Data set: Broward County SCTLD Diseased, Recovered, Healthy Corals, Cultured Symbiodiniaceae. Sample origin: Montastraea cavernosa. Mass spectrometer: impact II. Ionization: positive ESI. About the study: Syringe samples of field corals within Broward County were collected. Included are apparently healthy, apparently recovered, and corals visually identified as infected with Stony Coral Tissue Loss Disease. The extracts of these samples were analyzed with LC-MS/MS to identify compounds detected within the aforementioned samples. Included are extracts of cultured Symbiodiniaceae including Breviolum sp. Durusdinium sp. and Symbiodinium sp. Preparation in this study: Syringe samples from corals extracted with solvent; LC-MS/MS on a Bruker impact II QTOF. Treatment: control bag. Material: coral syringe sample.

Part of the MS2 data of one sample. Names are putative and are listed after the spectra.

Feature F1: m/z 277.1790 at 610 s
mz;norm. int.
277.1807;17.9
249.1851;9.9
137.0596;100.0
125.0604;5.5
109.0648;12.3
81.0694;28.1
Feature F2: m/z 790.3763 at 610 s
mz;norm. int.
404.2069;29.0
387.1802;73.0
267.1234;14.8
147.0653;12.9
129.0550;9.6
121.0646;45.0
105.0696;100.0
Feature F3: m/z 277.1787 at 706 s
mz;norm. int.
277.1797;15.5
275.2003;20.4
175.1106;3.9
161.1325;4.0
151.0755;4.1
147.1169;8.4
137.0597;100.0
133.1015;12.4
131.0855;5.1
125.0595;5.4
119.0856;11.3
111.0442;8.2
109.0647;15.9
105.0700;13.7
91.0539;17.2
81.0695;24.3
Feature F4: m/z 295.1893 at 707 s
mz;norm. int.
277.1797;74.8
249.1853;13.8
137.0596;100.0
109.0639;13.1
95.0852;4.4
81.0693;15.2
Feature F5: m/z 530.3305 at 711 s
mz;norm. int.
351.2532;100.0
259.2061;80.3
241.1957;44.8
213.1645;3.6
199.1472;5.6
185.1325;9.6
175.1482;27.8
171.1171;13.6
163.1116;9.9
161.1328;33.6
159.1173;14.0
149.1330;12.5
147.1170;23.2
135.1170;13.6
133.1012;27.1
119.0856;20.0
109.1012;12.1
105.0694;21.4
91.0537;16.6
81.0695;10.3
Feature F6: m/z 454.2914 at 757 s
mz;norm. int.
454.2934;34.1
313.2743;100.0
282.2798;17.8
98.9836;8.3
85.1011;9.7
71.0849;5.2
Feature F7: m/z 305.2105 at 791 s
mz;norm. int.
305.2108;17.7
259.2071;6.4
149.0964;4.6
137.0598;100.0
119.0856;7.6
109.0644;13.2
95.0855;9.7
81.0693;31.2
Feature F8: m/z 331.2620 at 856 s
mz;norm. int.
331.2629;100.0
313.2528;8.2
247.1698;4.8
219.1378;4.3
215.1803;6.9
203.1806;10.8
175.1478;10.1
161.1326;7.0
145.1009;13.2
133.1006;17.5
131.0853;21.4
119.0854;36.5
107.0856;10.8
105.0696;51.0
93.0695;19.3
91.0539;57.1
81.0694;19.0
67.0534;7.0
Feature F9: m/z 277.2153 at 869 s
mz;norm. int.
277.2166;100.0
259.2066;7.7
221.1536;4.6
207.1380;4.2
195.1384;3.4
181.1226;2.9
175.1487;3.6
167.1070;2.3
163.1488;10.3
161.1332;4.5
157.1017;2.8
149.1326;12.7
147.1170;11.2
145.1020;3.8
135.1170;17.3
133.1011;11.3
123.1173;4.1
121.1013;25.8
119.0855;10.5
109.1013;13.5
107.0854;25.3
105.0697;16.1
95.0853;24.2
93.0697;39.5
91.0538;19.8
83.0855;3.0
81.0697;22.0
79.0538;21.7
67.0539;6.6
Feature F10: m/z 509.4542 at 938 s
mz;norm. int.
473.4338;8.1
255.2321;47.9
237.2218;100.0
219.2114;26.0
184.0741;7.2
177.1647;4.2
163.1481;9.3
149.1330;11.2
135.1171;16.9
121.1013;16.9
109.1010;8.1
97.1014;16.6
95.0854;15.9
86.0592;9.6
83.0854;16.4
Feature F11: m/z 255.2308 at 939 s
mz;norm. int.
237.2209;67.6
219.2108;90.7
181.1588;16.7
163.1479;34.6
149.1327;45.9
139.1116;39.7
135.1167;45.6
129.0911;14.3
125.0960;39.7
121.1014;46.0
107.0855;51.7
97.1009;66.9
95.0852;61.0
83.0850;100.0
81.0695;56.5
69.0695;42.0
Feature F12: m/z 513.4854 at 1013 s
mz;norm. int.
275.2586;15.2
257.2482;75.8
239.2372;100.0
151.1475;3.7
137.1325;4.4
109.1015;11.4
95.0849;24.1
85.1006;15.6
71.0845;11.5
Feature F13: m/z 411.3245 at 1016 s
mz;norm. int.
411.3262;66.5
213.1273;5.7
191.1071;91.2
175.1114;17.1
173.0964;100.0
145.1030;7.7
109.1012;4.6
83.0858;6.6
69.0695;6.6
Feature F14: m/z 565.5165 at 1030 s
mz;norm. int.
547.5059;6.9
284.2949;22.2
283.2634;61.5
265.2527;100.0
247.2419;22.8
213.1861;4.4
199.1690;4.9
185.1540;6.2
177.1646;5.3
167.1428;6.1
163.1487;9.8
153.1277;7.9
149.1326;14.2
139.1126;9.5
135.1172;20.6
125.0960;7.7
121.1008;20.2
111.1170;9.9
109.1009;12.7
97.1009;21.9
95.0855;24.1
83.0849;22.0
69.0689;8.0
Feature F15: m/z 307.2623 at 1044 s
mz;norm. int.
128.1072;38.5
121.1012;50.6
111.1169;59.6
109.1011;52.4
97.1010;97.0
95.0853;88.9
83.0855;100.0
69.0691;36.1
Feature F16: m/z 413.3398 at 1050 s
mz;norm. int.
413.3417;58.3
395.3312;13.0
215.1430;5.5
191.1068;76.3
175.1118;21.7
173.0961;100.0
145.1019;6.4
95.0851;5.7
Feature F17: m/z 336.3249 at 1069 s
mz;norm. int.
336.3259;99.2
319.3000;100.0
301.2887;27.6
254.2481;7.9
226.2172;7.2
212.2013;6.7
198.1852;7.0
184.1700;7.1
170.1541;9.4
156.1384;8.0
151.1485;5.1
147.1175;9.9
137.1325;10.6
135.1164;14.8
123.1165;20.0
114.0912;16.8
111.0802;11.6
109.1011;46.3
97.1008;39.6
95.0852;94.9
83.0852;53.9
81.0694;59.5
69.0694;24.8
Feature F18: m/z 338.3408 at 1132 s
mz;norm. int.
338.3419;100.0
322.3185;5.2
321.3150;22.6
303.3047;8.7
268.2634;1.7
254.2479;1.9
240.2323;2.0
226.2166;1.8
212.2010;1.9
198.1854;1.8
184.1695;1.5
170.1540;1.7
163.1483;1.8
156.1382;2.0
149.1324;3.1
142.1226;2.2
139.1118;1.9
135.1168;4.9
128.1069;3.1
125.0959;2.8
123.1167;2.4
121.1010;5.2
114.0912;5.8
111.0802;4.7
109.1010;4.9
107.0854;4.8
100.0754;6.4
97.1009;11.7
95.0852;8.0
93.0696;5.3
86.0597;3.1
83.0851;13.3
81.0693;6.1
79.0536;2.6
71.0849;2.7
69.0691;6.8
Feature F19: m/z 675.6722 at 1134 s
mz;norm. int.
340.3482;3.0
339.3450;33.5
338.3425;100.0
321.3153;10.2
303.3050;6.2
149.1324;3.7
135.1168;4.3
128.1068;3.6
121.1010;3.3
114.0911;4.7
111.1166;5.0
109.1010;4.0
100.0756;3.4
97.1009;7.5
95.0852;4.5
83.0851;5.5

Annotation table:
F1 (277.1790): Ion formula C17H25O3+; adduct and structure open. Confidence 0.99.
Annotated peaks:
81.0694: C6H9+ (loss of C11H16O3)
109.0648: C7H9O+ (loss of C10H16O2)
125.0604: C7H9O2+ (loss of C10H16O)
137.0596: C8H9O2+ (loss of C9H16O)
249.1851: C16H25O2+ (loss of CO)
277.1807: C17H25O3+ (precursor)
F2 (790.3763): No annotation.
F3 (277.1787): Ion formula C17H25O3+; adduct and structure open. Confidence 1.00.
Annotated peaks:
81.0695: C6H9+ (loss of C11H16O3)
91.0539: C7H7+ (loss of C10H18O3)
105.0700: C8H9+ (loss of C9H16O3)
109.0647: C7H9O+ (loss of C10H16O2)
111.0442: C6H7O2+ (loss of C11H18O)
119.0856: C9H11+ (loss of C8H14O3)
125.0595: C7H9O2+ (loss of C10H16O)
131.0855: C10H11+ (loss of C7H14O3)
133.1015: C10H13+ (loss of C7H12O3)
137.0597: C8H9O2+ (loss of C9H16O)
147.1169: C11H15+ (loss of C6H10O3)
151.0755: C9H11O2+ (loss of C8H14O)
161.1325: C12H17+ (loss of C5H8O3)
277.1797: C17H25O3+ (precursor)
F4 (295.1893): Ion C17H27O4+, likely [M+H]+ of C17H26O4; structure open.
Annotated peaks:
81.0693: C6H9+
95.0852: C7H11+
109.0639: C7H9O+ (loss of C10H18O3)
137.0596: C8H9O2+ (loss of C9H18O2)
249.1853: C16H25O2+ (loss of CH2O2)
277.1797: C17H25O3+ (loss of H2O)
F5 (530.3305): Ion C27H48NO9+, likely [M+NH4]+ of C27H44O9; structure open. Confidence 0.91.
Annotated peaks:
81.0695: C6H9+
91.0537: C7H7+
105.0694: C8H9+
109.1012: C8H13+
119.0856: C9H11+
133.1012: C10H13+
135.1170: C10H15+
147.1170: C11H15+
149.1330: C11H17+
159.1173: C12H15+
161.1328: C12H17+
163.1116: C11H15O+
171.1171: C13H15+
175.1482: C13H19+
185.1325: C14H17+
199.1472: C15H19+
241.1957: C18H25+
259.2061: C18H27O+
351.2532: C21H35O4+ (loss of C6H13NO5)
F6 (454.2914): LPE 16:0, C21H44NO7P, [M+H]+; lysophosphatidylethanolamine by its class-specific fragments. The spectrum gives chain length, not branching or attachment site.
Annotated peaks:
71.0849: C5H11+
85.1011: C6H13+
98.9836: H4O4P+
282.2798: C18H36NO+ (loss of C3H9O6P)
313.2743: C19H37O3+ (loss of C2H8NO4P)
454.2934: C21H45NO7P+ (precursor)
F7 (305.2105): Ion formula C19H29O3+; adduct and structure open. Confidence 0.99.
Annotated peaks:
81.0693: C6H9+
95.0855: C7H11+
109.0644: C7H9O+ (loss of C12H20O2)
119.0856: C9H11+ (loss of C10H18O3)
137.0598: C8H9O2+ (loss of C11H20O)
149.0964: C10H13O+ (loss of C9H16O2)
259.2071: C18H27O+ (loss of CH2O2)
305.2108: C19H29O3+ (precursor)
F8 (331.2620): Ion formula C22H35O2+; adduct and structure open.
Annotated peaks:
67.0534: C5H7+
81.0694: C6H9+
91.0539: C7H7+
93.0695: C7H9+
105.0696: C8H9+
107.0856: C8H11+
119.0854: C9H11+
131.0853: C10H11+
133.1006: C10H13+ (loss of C12H22O2)
145.1009: C11H13+ (loss of C11H22O2)
161.1326: C12H17+ (loss of C10H18O2)
175.1478: C13H19+ (loss of C9H16O2)
203.1806: C15H23+ (loss of C7H12O2)
215.1803: C16H23+ (loss of C6H12O2)
219.1378: C14H19O2+ (loss of C8H16)
247.1698: C16H23O2+ (loss of C6H12)
313.2528: C22H33O+ (loss of H2O)
331.2629: C22H35O2+ (precursor)
F9 (277.2153): Ion formula C18H29O2+; adduct and structure open. Confidence 1.00.
Annotated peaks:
67.0539: C5H7+
79.0538: C6H7+ (loss of C12H22O2)
81.0697: C6H9+ (loss of C12H20O2)
83.0855: C6H11+ (loss of C12H18O2)
91.0538: C7H7+ (loss of C11H22O2)
93.0697: C7H9+ (loss of C11H20O2)
95.0853: C7H11+ (loss of C11H18O2)
105.0697: C8H9+ (loss of C10H20O2)
107.0854: C8H11+ (loss of C10H18O2)
109.1013: C8H13+ (loss of C10H16O2)
119.0855: C9H11+ (loss of C9H18O2)
121.1013: C9H13+ (loss of C9H16O2)
123.1173: C9H15+ (loss of C9H14O2)
133.1011: C10H13+ (loss of C8H16O2)
135.1170: C10H15+ (loss of C8H14O2)
145.1020: C11H13+ (loss of C7H16O2)
147.1170: C11H15+ (loss of C7H14O2)
149.1326: C11H17+ (loss of C7H12O2)
161.1332: C12H17+ (loss of C6H12O2)
163.1488: C12H19+ (loss of C6H10O2)
167.1070: C10H15O2+ (loss of C8H14)
175.1487: C13H19+ (loss of C5H10O2)
181.1226: C11H17O2+ (loss of C7H12)
195.1384: C12H19O2+ (loss of C6H10)
207.1380: C13H19O2+ (loss of C5H10)
221.1536: C14H21O2+ (loss of C4H8)
259.2066: C18H27O+ (loss of H2O)
277.2166: C18H29O2+ (precursor)
F10 (509.4542): Ion formula C32H61O4+; adduct and structure open.
Annotated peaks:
83.0854: C6H11+
95.0854: C7H11+
97.1014: C7H13+
109.1010: C8H13+
121.1013: C9H13+
135.1171: C10H15+
149.1330: C11H17+
163.1481: C12H19+
177.1647: C13H21+
219.2114: C16H27+
237.2218: C16H29O+
255.2321: C16H31O2+
473.4338: C32H57O2+ (loss of 2 H2O)
F11 (255.2308): Ion formula C16H31O2+; adduct and structure open. Confidence 0.99.
Annotated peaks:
69.0695: C5H9+ (loss of C11H22O2)
81.0695: C6H9+ (loss of C10H22O2)
83.0850: C6H11+ (loss of C10H20O2)
95.0852: C7H11+ (loss of C9H20O2)
97.1009: C7H13+ (loss of C9H18O2)
107.0855: C8H11+ (loss of C8H20O2)
121.1014: C9H13+ (loss of C7H18O2)
125.0960: C8H13O+ (loss of C8H18O)
129.0911: C7H13O2+ (loss of C9H18)
135.1167: C10H15+ (loss of C6H16O2)
139.1116: C9H15O+ (loss of C7H16O)
181.1588: C12H21O+ (loss of C4H10O)
219.2108: C16H27+ (loss of 2 H2O)
237.2209: C16H29O+ (loss of H2O)
F12 (513.4854): Ion formula C32H65O4+; adduct and structure open. Confidence 1.00.
Annotated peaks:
71.0845: C5H11+
85.1006: C6H13+
95.0849: C7H11+
109.1015: C8H13+
137.1325: C10H17+
239.2372: C16H31O+
257.2482: C16H33O2+
275.2586: C16H35O3+
F13 (411.3245): Ion formula C28H43O2+; adduct and structure open. Confidence 1.00.
Annotated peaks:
69.0695: C5H9+
83.0858: C6H11+
109.1012: C8H13+
173.0964: C12H13O+
175.1114: C12H15O+
191.1071: C12H15O2+
213.1273: C15H17O+ (loss of C13H26O)
411.3262: C28H43O2+ (precursor)
F14 (565.5165): Level 3: related to DG 36:2, with -C3H4O (-56.0262 Da). Formula C36H68O4, [M+H]+. The formula is firmer than the structure.
Annotated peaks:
69.0689: C5H9+
83.0849: C6H11+
95.0855: C7H11+
97.1009: C7H13+
109.1009: C8H13+
111.1170: C8H15+
121.1008: C9H13+
125.0960: C8H13O+
135.1172: C10H15+
139.1126: C9H15O+
149.1326: C11H17+
153.1277: C10H17O+
163.1487: C12H19+
167.1428: C11H19O+
177.1646: C13H21+
199.1690: C12H23O2+
213.1861: C13H25O2+
247.2419: C18H31+
265.2527: C18H33O+
283.2634: C18H35O2+
547.5059: C36H67O3+ (loss of H2O)
F15 (307.2623): Ion formula C20H35O2+; adduct and structure open.
Annotated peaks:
69.0691: C5H9+
83.0855: C6H11+
95.0853: C7H11+
97.1010: C7H13+
109.1011: C8H13+ (loss of C12H22O2)
111.1169: C8H15+ (loss of C12H20O2)
121.1012: C9H13+ (loss of C11H22O2)
F16 (413.3398): Ion C28H45O2+, likely [M+H]+ of C28H44O2; structure open. Class: Steroids and steroid derivatives.
Chance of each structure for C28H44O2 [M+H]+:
CC(C)C(C)CCC(C)C1CCC2C3=C(CCC21C)C1(C)CCC(O)CC1=CC3=O (in silico) (20%)
not listed (80%)
Annotated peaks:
95.0851: C7H11+
145.1019: C11H13+
173.0961: C12H13O+
175.1118: C12H15O+
191.1068: C12H15O2+
215.1430: C15H19O+ (loss of C13H26O)
395.3312: C28H43O+ (loss of H2O)
413.3417: C28H45O2+ (precursor)
F17 (336.3249): Ion formula C22H42NO+; adduct and structure open. Confidence 0.96.
Annotated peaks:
69.0694: C5H9+
81.0694: C6H9+
83.0852: C6H11+
95.0852: C7H11+
97.1008: C7H13+
109.1011: C8H13+
111.0802: C7H11O+
114.0912: C6H12NO+
123.1165: C9H15+
135.1164: C10H15+
137.1325: C10H17+ (loss of C12H25NO)
147.1175: C11H15+ (loss of C11H27NO)
151.1485: C11H19+ (loss of C11H23NO)
156.1384: C9H18NO+ (loss of C13H24)
170.1541: C10H20NO+ (loss of C12H22)
184.1700: C11H22NO+ (loss of C11H20)
198.1852: C12H24NO+ (loss of C10H18)
212.2013: C13H26NO+ (loss of C9H16)
226.2172: C14H28NO+ (loss of C8H14)
254.2481: C16H32NO+ (loss of C6H10)
301.2887: C22H37+ (loss of H2O + NH3)
319.3000: C22H39O+ (loss of NH3)
336.3259: C22H42NO+ (precursor)
F18 (338.3408): Ion formula C22H44NO+; adduct and structure open. Confidence 1.00.
Annotated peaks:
69.0691: C5H9+
71.0849: C5H11+
79.0536: C6H7+
81.0693: C6H9+
83.0851: C6H11+
86.0597: C4H8NO+
93.0696: C7H9+
95.0852: C7H11+
97.1009: C7H13+
100.0754: C5H10NO+
107.0854: C8H11+
109.1010: C8H13+
111.0802: C7H11O+
114.0912: C6H12NO+
121.1010: C9H13+
123.1167: C9H15+
125.0959: C8H13O+
128.1069: C7H14NO+
135.1168: C10H15+
139.1118: C9H15O+ (loss of C13H29N)
142.1226: C8H16NO+ (loss of C14H28)
149.1324: C11H17+ (loss of C11H27NO)
156.1382: C9H18NO+ (loss of C13H26)
163.1483: C12H19+ (loss of C10H25NO)
170.1540: C10H20NO+ (loss of C12H24)
184.1695: C11H22NO+ (loss of C11H22)
198.1854: C12H24NO+ (loss of C10H20)
212.2010: C13H26NO+ (loss of C9H18)
226.2166: C14H28NO+ (loss of C8H16)
240.2323: C15H30NO+ (loss of C7H14)
254.2479: C16H32NO+ (loss of C6H12)
268.2634: C17H34NO+ (loss of C5H10)
303.3047: C22H39+ (loss of H2O + NH3)
321.3150: C22H41O+ (loss of NH3)
338.3419: C22H44NO+ (precursor)
F19 (675.6722): Ion formula C44H87N2O2+; adduct and structure open. Class: Fatty Acyls. Confidence 0.99.
Annotated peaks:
83.0851: C6H11+
95.0852: C7H11+
97.1009: C7H13+
109.1010: C8H13+
111.1166: C8H15+
114.0911: C6H12NO+
135.1168: C10H15+
303.3050: C22H39+
321.3153: C22H41O+
338.3425: C22H44NO+
